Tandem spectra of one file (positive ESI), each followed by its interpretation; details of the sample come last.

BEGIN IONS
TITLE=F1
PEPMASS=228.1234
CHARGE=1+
83.0856 44 C6H11+
85.0285 157 C4H5O2+
100.1121 591 C6H14N+
102.0551 208 C4H8NO2+
131.0338 33
148.0606 31
184.1333 999 C10H18NO2+ loss of CO2
END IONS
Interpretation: Ion formula probably C11H18NO4+. Retention time: 4.6 min. CE 30.

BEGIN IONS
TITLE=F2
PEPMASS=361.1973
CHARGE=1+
83.0856 97 C6H11+
85.0286 34
99.0554 192 C4H7N2O+
100.0394 272 C4H6NO2+
100.1122 733 C6H14N+
181.1338 32
199.1443 999 C10H19N2O2+
END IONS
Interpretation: Ion C16H29N2O7+, likely [M+H]+ of C16H28N2O7; structure open. Retention time: 4.6 min. CE 30.

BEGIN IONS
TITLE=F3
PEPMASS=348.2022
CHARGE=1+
86.0601 60 C4H8NO+
100.1122 141 C6H14N+
168.1383 134 C10H18NO+
186.1490 999 C10H20NO2+
END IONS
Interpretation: Composition C16H30NO7+; not identified further. Retention time: 4.6 min. CE 30.

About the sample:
Organism: Arabidopsis thaliana
MS platform: Thermo Q Exactive HF hybrid Orbitrap
Method: HILIC amide, positive mode
Material: plant tissue
Dataset: Arabidopsis Nit1 knockout metabolomics
Accession: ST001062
